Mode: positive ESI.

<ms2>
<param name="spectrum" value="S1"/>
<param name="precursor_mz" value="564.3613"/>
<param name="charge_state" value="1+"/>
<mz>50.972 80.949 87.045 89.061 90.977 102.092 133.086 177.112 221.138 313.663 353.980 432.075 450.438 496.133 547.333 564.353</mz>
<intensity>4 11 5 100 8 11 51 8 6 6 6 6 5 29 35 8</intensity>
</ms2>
Ion formula C24H54NO13+; adduct and structure open. Confidence 1.00. Elutes at 107 s.
Peak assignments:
- m/z 87.045 C4H7O2+
- m/z 89.061 C4H9O2+
- m/z 133.086 C6H13O3+
- m/z 177.112 C8H17O4+
- m/z 221.138 C10H21O5+
- m/z 547.333 C24H51O13+ loss of NH3

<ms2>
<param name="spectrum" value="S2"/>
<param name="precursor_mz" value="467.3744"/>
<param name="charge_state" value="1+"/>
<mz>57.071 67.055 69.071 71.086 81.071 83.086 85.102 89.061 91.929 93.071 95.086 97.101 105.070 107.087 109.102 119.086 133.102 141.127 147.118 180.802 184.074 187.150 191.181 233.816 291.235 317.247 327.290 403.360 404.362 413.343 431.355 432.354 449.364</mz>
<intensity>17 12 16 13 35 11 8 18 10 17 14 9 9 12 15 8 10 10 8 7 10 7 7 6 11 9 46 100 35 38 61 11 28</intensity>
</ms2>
Tentative composition C28H51O5+. Confidence 0.66. Elutes at 264 s.
Peak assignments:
- m/z 57.071 C4H9+
- m/z 67.055 C5H7+
- m/z 69.071 C5H9+
- m/z 71.086 C5H11+
- m/z 81.071 C6H9+
- m/z 83.086 C6H11+
- m/z 85.102 C6H13+
- m/z 93.071 C7H9+
- m/z 95.086 C7H11+
- m/z 97.101 C7H13+
- m/z 105.070 C8H9+
- m/z 107.087 C8H11+
- m/z 109.102 C8H13+
- m/z 119.086 C9H11+
- m/z 133.102 C10H13+
- m/z 141.127 C9H17O+
- m/z 147.118 C11H15+
- m/z 187.150 C14H19+
- m/z 191.181 C14H23+
- m/z 291.235 C19H31O2+
- m/z 327.290 C20H39O3+
- m/z 403.360 C27H47O2+ loss of CH2O2 + H2O
- m/z 413.343 C28H45O2+ loss of 3 H2O
- m/z 431.355 C28H47O3+ loss of 2 H2O
- m/z 449.364 C28H49O4+ loss of H2O

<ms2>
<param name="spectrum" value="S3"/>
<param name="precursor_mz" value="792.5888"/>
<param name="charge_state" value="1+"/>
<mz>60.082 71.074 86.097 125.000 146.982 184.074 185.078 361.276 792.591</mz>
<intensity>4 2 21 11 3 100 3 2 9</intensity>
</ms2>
Lipid PC O-38:6 (C46H82NO7P, [M+H]+); chains and positions are not fixed. Confidence 0.90. Elutes at 763 s.
Peak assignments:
- m/z 86.097 C5H12N+
- m/z 125.000 C2H6O4P+
- m/z 792.591 C46H83NO7P+ precursor

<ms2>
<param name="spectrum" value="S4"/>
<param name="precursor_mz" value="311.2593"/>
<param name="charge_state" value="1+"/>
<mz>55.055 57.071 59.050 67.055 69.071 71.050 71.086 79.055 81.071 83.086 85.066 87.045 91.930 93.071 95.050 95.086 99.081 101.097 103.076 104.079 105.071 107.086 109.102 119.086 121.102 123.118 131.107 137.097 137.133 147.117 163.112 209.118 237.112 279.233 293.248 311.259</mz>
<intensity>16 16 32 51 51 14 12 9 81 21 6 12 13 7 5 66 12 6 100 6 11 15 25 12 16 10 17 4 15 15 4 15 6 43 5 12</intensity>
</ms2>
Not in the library, but it fragments like FA 18:2 offset by +30.0106 = +CH2O. Likely C19H34O3, observed as [M+H]+. The scaffold is a hypothesis. Elutes at 159 s.
Peak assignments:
- m/z 55.055 C4H7+
- m/z 57.071 C4H9+
- m/z 59.050 C3H7O+
- m/z 67.055 C5H7+
- m/z 69.071 C5H9+
- m/z 71.050 C4H7O+
- m/z 71.086 C5H11+
- m/z 79.055 C6H7+
- m/z 81.071 C6H9+
- m/z 83.086 C6H11+
- m/z 85.066 C5H9O+
- m/z 93.071 C7H9+
- m/z 95.050 C6H7O+
- m/z 95.086 C7H11+
- m/z 99.081 C6H11O+
- m/z 101.097 C6H13O+
- m/z 103.076 C5H11O2+
- m/z 105.071 C8H9+
- m/z 107.086 C8H11+
- m/z 109.102 C8H13+
- m/z 119.086 C9H11+
- m/z 121.102 C9H13+
- m/z 123.118 C9H15+
- m/z 137.097 C9H13O+
- m/z 137.133 C10H17+
- m/z 147.117 C11H15+
- m/z 163.112 C11H15O+
- m/z 311.259 C19H35O3+ precursor

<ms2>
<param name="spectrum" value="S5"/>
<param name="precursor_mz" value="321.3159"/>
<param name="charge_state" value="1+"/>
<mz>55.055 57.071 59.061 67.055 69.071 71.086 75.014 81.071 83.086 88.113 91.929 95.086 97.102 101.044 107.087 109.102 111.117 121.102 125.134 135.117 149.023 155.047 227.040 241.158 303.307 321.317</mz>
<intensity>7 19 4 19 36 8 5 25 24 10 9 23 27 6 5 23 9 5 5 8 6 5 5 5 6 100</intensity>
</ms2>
Ion formula C22H41O+; adduct and structure open. May be an in-source fragment. Confidence 1.00. Elutes at 492 s.
Peak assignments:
- m/z 55.055 C4H7+
- m/z 57.071 C4H9+
- m/z 67.055 C5H7+
- m/z 69.071 C5H9+
- m/z 71.086 C5H11+
- m/z 81.071 C6H9+
- m/z 83.086 C6H11+
- m/z 95.086 C7H11+
- m/z 97.102 C7H13+
- m/z 107.087 C8H11+
- m/z 109.102 C8H13+
- m/z 111.117 C8H15+
- m/z 121.102 C9H13+
- m/z 125.134 C9H17+
- m/z 135.117 C10H15+
- m/z 303.307 C22H39+ loss of H2O
- m/z 321.317 C22H41O+ precursor

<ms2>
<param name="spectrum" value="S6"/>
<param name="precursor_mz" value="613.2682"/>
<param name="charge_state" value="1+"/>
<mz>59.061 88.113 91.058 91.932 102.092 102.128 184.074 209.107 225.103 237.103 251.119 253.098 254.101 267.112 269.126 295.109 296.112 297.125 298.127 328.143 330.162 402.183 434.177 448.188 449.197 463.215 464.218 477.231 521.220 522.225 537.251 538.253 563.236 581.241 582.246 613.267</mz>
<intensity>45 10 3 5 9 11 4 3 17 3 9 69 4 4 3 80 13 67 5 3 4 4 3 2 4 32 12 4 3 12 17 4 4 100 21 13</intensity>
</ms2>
Ion C34H37N4O7+, likely [M+H]+ of C34H36N4O7; structure open. Confidence 0.91. Elutes at 121 s.
Peak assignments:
- m/z 59.061 C2H7N2+
- m/z 88.113 C5H14N+
- m/z 102.092 C5H12NO+
- m/z 102.128 C6H16N+
- m/z 225.103 C14H13N2O+
- m/z 251.119 C16H15N2O+
- m/z 253.098 C15H13N2O2+
- m/z 295.109 C17H15N2O3+
- m/z 297.125 C17H17N2O3+
- m/z 330.162 C21H20N3O+
- m/z 522.225 C28H32N3O7+ loss of C6H5N
- m/z 537.251 C32H33N4O4+ loss of C2H4O3
- m/z 563.236 C33H31N4O5+ loss of CH6O2
- m/z 581.241 C33H33N4O6+ loss of CH4O
- m/z 613.267 C34H37N4O7+ precursor

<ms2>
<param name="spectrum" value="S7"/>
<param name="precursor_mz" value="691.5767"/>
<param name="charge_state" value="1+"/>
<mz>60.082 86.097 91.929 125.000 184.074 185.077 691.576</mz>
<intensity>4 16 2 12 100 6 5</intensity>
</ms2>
Lipid: SM 33:0;O2 (C38H79N2O6P, [M+H]+). Elutes at 724 s.
Peak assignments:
- m/z 86.097 C5H12N+
- m/z 125.000 C2H6O4P+
- m/z 691.576 C38H80N2O6P+ precursor

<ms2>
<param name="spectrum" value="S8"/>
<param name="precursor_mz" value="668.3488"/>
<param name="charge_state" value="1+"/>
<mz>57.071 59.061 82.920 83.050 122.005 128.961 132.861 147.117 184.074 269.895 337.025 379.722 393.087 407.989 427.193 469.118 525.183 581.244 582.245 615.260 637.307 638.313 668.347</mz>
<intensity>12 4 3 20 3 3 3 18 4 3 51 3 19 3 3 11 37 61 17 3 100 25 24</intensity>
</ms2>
Best formula C36H42FN9O3 as [M+H]+; not identified further. Elutes at 248 s.
Peak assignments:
- m/z 57.071 C4H9+
- m/z 83.050 C5H7O+
- m/z 147.117 C11H15+
- m/z 469.118 C23H14FN8O3+
- m/z 525.183 C27H22FN8O3+
- m/z 581.244 C31H30FN8O3+ loss of C5H13N
- m/z 637.307 C35H38FN8O3+ loss of CH5N
- m/z 668.347 C36H43FN9O3+ precursor

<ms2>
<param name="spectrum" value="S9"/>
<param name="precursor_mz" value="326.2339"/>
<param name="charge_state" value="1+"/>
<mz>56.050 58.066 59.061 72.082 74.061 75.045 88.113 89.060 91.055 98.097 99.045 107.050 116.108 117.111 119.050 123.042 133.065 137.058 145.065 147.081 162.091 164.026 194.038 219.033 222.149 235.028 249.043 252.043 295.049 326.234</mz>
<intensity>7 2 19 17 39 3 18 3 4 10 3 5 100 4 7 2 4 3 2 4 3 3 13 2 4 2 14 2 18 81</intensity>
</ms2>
[M+H]+ of C18H31NO4. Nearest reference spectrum Bisoprolol, CC(C)NCC(O)COc1ccc(COCCOC(C)C)cc1; the fit is partial, so an isomer is as likely. Elutes at 115 s.
Peak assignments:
- m/z 56.050 C3H6N+
- m/z 58.066 C3H8N+
- m/z 72.082 C4H10N+
- m/z 74.061 C3H8NO+
- m/z 75.045 C3H7O2+
- m/z 91.055 C7H7+
- m/z 98.097 C6H12N+
- m/z 107.050 C7H7O+
- m/z 116.108 C6H14NO+
- m/z 119.050 C8H7O+
- m/z 133.065 C9H9O+
- m/z 145.065 C10H9O+
- m/z 147.081 C10H11O+
- m/z 162.091 C10H12NO+
- m/z 222.149 C13H20NO2+
- m/z 326.234 C18H32NO4+ precursor

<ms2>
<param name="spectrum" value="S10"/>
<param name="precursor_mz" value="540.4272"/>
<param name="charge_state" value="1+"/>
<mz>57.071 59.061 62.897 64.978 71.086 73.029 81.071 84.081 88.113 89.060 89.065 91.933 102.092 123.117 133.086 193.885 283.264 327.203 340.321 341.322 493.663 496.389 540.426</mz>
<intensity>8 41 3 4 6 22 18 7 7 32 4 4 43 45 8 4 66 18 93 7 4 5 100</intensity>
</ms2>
Ion C31H58NO6+, likely [M+H]+ of C31H57NO6; structure open. Confidence 0.90. Elutes at 525 s.
Ranked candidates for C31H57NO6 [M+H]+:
- CCCCCCCCCCCCCCCC(=O)OCCN1C(C)(C)CC(OC(=O)CCC(=O)O)CC1(C)C (in silico): 0.23
- something else: 0.77
Peak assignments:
- m/z 57.071 C4H9+
- m/z 71.086 C5H11+
- m/z 73.029 C3H5O2+
- m/z 81.071 C6H9+
- m/z 84.081 C5H10N+
- m/z 88.113 C5H14N+
- m/z 102.092 C5H12NO+
- m/z 123.117 C9H15+
- m/z 283.264 C18H35O2+
- m/z 340.321 C21H42NO2+
- m/z 540.426 C31H58NO6+ precursor

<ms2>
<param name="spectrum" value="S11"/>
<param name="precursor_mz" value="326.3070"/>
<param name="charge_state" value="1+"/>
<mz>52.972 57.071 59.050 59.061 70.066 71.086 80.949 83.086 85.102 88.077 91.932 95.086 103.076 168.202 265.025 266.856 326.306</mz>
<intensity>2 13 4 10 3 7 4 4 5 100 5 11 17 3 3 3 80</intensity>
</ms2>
Ion C20H40NO2+, likely [M+H]+ of C20H39NO2; structure open. Confidence 0.72. Elutes at 343 s.
Ranked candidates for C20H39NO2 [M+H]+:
- 1-morpholin-4-ylhexadecan-1-one, CCCCCCCCCCCCCCCC(=O)N1CCOCC1: 0.44
- something else: 0.56
Peak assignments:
- m/z 57.071 C4H9+
- m/z 59.050 C3H7O+
- m/z 71.086 C5H11+
- m/z 83.086 C6H11+
- m/z 85.102 C6H13+
- m/z 88.077 C4H10NO+
- m/z 95.086 C7H11+
- m/z 103.076 C5H11O2+
- m/z 326.306 C20H40NO2+ precursor

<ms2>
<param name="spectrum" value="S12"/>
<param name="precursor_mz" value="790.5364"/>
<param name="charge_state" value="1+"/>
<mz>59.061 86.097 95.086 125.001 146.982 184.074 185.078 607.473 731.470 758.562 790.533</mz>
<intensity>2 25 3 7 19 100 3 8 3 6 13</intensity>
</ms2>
Tentative composition C45H77NO8P+. Elutes at 703 s.
Peak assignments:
- m/z 86.097 C5H12N+
- m/z 125.001 C2H6O4P+

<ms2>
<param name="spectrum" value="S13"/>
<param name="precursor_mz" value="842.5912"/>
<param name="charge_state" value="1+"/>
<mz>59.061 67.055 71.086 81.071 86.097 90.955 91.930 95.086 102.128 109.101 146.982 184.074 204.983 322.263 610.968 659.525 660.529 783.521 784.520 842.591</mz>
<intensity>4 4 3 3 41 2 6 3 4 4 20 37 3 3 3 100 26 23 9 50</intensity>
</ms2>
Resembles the [M+Na]+ spectrum of PC 34:0 (m/z 784.5827); the precursor differs by +C2H2O2. That gives C44H86NO10P ([M+Na]+). The scaffold is a hypothesis. Elutes at 390 s.
Peak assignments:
- m/z 81.071 C6H9+
- m/z 86.097 C5H12N+
- m/z 95.086 C7H11+
- m/z 146.982 C2H5NaO4P+
- m/z 783.521 C41H77NaO10P+ loss of C3H9N
- m/z 784.520 C40H76NNaO10P+ loss of C4H10
- m/z 842.591 C44H86NNaO10P+ precursor

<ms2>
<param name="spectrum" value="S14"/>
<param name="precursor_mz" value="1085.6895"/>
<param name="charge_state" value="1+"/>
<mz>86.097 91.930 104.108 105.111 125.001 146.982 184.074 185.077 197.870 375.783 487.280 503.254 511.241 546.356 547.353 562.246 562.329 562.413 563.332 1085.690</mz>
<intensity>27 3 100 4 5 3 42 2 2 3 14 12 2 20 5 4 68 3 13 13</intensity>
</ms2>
Ion formula C52H108KN2O14P2+; adduct and structure open. This ion alone may not settle the call. Confidence 0.92. Elutes at 296 s.
Peak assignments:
- m/z 86.097 C5H12N+
- m/z 104.108 C5H14NO+
- m/z 1085.690 C52H108KN2O14P2+ precursor

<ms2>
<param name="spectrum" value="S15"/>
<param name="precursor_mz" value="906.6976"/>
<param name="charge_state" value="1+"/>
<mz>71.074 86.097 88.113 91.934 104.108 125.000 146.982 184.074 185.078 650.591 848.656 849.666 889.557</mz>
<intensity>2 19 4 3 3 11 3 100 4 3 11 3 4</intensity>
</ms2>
Tentative composition C53H97NO8P+. Elutes at 812 s.
Peak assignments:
- m/z 86.097 C5H12N+
- m/z 125.000 C2H6O4P+
- m/z 848.656 C50H91NO7P+ loss of C3H6O

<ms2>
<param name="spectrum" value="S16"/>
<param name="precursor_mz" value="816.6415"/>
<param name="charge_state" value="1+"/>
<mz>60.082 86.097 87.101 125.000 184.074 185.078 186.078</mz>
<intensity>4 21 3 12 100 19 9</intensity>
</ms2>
Lipid PC 38:1 (C46H90NO8P, [M+H]+); chains and positions are not fixed. Confidence 0.98. Elutes at 840 s.
Peak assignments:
- m/z 60.082 C3H10N+
- m/z 86.097 C5H12N+
- m/z 125.000 C2H6O4P+

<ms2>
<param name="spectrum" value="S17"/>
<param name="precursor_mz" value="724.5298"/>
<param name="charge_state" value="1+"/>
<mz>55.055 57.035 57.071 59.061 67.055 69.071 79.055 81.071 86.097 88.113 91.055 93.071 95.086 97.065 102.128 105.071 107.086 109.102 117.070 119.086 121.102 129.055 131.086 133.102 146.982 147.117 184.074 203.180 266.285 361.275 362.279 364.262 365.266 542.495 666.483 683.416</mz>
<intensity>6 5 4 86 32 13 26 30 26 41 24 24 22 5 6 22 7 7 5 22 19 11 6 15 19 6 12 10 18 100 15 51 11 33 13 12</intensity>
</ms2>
Ion formula C41H75NO7P+; adduct and structure open. Confidence 0.99. Elutes at 762 s.
Peak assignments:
- m/z 55.055 C4H7+
- m/z 57.035 C3H5O+
- m/z 57.071 C4H9+
- m/z 67.055 C5H7+
- m/z 69.071 C5H9+
- m/z 79.055 C6H7+
- m/z 81.071 C6H9+
- m/z 86.097 C5H12N+
- m/z 88.113 C5H14N+
- m/z 91.055 C7H7+
- m/z 93.071 C7H9+
- m/z 95.086 C7H11+
- m/z 97.065 C6H9O+
- m/z 102.128 C6H16N+
- m/z 105.071 C8H9+
- m/z 107.086 C8H11+
- m/z 109.102 C8H13+
- m/z 117.070 C9H9+
- m/z 119.086 C9H11+
- m/z 121.102 C9H13+
- m/z 129.055 C6H9O3+
- m/z 131.086 C10H11+
- m/z 133.102 C10H13+
- m/z 147.117 C11H15+
- m/z 203.180 C15H23+
- m/z 266.285 C18H36N+
- m/z 361.275 C23H37O3+
- m/z 364.262 C18H39NO4P+
- m/z 542.495 C36H64NO2+

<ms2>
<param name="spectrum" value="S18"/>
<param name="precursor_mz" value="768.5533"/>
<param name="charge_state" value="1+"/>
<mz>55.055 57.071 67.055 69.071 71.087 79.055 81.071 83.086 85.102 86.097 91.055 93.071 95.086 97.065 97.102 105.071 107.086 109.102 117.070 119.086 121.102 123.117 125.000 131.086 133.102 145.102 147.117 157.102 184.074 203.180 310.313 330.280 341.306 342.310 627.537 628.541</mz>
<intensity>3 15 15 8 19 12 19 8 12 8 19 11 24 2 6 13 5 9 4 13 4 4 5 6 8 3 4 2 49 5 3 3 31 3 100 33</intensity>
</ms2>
Ion formula C43H79NO8P+; adduct and structure open. Confidence 1.00. Elutes at 782 s.
Peak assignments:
- m/z 57.071 C4H9+
- m/z 67.055 C5H7+
- m/z 69.071 C5H9+
- m/z 71.087 C5H11+
- m/z 79.055 C6H7+
- m/z 81.071 C6H9+
- m/z 83.086 C6H11+
- m/z 85.102 C6H13+
- m/z 86.097 C5H12N+
- m/z 91.055 C7H7+
- m/z 93.071 C7H9+
- m/z 95.086 C7H11+
- m/z 97.102 C7H13+
- m/z 105.071 C8H9+
- m/z 107.086 C8H11+
- m/z 109.102 C8H13+
- m/z 117.070 C9H9+
- m/z 119.086 C9H11+
- m/z 121.102 C9H13+
- m/z 123.117 C9H15+
- m/z 125.000 C2H6O4P+
- m/z 131.086 C10H11+
- m/z 133.102 C10H13+
- m/z 203.180 C15H23+
- m/z 341.306 C21H41O3+
- m/z 627.537 C41H71O4+

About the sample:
Species: Homo sapiens
Acquired on: Q-Exactive
Preparation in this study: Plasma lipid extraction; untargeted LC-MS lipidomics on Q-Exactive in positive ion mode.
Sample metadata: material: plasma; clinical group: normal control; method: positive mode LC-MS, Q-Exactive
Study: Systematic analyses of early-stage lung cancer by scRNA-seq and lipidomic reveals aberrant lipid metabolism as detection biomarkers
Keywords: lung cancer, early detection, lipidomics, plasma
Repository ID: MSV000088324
